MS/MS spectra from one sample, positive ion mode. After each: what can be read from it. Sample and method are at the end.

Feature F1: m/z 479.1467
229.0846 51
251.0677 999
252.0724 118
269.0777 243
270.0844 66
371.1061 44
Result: Composition C28H24NaO6+; not identified further. Likely class: Coumarins and derivatives. Estimated probability 0.99. RT = 5.4 min

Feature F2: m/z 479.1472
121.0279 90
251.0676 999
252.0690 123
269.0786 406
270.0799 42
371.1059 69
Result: Composition C28H24NaO6+; not identified further. Likely class: Coumarins and derivatives. Estimated probability 0.99. RT = 5.5 min

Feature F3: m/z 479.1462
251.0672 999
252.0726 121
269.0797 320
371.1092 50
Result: Fragment formulas: 371.1092 C27H15O2+, 251.0672 C14H12NaO3+. Composition C28H24NaO6+; not identified further. Likely class: Coumarins and derivatives. Estimated probability 0.99. RT = 5.5 min

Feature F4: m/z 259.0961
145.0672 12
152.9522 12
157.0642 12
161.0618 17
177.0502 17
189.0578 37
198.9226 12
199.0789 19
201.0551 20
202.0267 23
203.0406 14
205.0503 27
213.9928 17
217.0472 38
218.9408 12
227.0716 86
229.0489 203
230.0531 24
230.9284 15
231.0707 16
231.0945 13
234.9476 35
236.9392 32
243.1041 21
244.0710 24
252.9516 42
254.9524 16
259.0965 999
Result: Main product ions: 229.0489 C13H9O4+, 227.0716 C14H11O3+, 205.0503 C11H9O4+, 201.0551 C12H9O3+, 157.0642 C11H9O+. Ion C15H15O4+, likely [M+H]+ of C15H14O4; structure open. Likely class: Coumarins and derivatives. Estimated probability 0.90. RT = 5.6 min.
Structure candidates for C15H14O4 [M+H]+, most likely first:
  Xanthoxyletin, COc1c2c(cc3oc(=O)ccc13)OC(C)(C)C=C2: 0.04
  4-methoxy-8,8-dimethylpyrano[2,3-f]chromen-2-one, COc1cc(=O)oc2c3c(ccc12)OC(C)(C)C=C3: 0.04
  5-Methoxyseselin, COc1cc2c(c3oc(=O)ccc13)C=CC(C)(C)O2: 0.04
  not listed: 0.88

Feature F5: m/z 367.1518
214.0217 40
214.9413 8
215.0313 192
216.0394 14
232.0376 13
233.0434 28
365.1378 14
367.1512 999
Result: Composition C20H24NaO5+; not identified further. Estimated probability 0.96. RT = 5.7 min.
Structure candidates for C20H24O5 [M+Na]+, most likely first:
  COc1cc2ccc(=O)oc2cc1OCC=C(C)CCC=C(C)CO: 0.04
  COc1c(OCC=C(C)CCC2OC2(C)C)ccc2ccc(=O)oc12: 0.04
  C=C(CCOc1c(OC)ccc2ccc(=O)oc12)CCC1OC1(C)C: 0.04
  not listed: 0.88

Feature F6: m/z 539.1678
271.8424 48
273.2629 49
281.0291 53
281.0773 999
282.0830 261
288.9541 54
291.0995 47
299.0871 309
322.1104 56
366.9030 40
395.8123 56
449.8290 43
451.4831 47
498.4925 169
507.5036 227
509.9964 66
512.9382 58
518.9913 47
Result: Fragments: 299.0871 C15H16NaO5+, 281.0773 C15H14NaO4+. Composition C30H28NaO8+; not identified further. Estimated probability 0.94. RT = 5.8 min

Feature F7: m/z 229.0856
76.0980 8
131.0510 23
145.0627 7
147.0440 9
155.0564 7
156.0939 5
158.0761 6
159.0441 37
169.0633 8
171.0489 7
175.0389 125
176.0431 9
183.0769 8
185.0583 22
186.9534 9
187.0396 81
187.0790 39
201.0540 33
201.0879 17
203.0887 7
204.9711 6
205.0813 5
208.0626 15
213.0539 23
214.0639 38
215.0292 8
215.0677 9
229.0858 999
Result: Ion C14H13O3+, likely [M+H]+ of C14H12O3; structure open. Estimated probability 0.96. RT = 5.9 min.
Structure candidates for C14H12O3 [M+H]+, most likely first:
  Seselin, CC1(C)C=Cc2c(ccc3ccc(=O)oc23)O1: 0.10
  Xanthyletin, CC1(C)C=Cc2cc3ccc(=O)oc3cc2O1: 0.10
  not listed: 0.80

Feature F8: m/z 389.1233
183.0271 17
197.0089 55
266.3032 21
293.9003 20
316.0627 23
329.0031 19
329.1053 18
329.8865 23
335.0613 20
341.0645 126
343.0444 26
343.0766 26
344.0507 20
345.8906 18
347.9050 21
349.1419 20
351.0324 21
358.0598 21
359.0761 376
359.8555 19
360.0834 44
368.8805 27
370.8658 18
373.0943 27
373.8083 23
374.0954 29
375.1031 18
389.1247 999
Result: Assigned ions: 373.0943 C19H17O8+, 359.0761 C18H15O8+, 341.0645 C18H13O7+, 197.0089 C8H5O6+. Ion C20H21O8+, likely [M+H]+ of C20H20O8; structure open. Likely class: Flavonoids. Estimated probability 0.91. RT = 6.0 min

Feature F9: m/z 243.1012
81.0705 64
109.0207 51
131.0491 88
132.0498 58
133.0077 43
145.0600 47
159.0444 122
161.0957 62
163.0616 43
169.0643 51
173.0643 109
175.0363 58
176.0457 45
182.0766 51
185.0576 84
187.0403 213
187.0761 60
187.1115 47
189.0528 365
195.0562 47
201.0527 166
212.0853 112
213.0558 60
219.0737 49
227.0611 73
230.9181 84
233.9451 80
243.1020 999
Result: Composition C15H15O3+; not identified further. Likely class: Coumarins and derivatives. Estimated probability 0.99. RT = 6.1 min.
Structure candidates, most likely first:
  Auraptenol, C=C(C)C(O)Cc1c(OC)ccc2ccc(=O)oc12 as [M+H-H2O]+: 0.22
  Meranzin, COc1ccc2ccc(=O)oc2c1CC(O)C(C)(C)O as [M+H-2H2O]+: 0.06
  not listed: 0.72

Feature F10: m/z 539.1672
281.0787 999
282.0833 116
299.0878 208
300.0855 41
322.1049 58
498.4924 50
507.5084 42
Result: Composition C30H28NaO8+; not identified further. Estimated probability 0.99. RT = 6.1 min

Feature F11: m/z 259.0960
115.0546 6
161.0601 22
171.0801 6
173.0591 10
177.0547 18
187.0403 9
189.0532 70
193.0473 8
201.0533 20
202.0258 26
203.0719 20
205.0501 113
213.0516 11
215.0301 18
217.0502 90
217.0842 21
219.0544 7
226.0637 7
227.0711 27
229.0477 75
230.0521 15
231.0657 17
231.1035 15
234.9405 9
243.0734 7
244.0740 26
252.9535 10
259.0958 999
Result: Assigned ions: 229.0477 C13H9O4+, 217.0502 C12H9O4+, 205.0501 C11H9O4+, 189.0532 C11H9O3+. Ion C15H15O4+, likely [M+H]+ of C15H14O4; structure open. Estimated probability 0.74. RT = 6.1 min

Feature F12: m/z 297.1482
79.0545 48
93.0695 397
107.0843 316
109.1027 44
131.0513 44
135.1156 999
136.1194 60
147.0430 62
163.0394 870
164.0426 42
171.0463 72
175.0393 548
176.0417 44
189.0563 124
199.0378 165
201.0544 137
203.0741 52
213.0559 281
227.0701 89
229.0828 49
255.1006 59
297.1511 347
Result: Fragments: 175.0393 C10H7O3+, 163.0394 C9H7O3+, 135.1156 C10H15+, 93.0695 C7H9+. Composition C19H21O3+; not identified further. Likely class: Prenol lipids. Estimated probability 1.00. RT = 6.1 min

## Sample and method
Sample origin: Citrus sinensis
Mass spectrometer: maXis 4G
Study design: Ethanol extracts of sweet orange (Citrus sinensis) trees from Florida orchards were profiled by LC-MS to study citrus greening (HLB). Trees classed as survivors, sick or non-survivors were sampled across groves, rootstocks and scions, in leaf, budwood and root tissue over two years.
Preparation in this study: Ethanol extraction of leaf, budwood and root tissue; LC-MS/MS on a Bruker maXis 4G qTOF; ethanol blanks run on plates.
Sample metadata: setting: orchard grove; disease rating: 4.5; extract: ethanol; material: Budwood; health: Sick; strain: Ruby Red scion; genotype: rootstock 897 (Cleo x Flying Dragon Trifoliate)
Study: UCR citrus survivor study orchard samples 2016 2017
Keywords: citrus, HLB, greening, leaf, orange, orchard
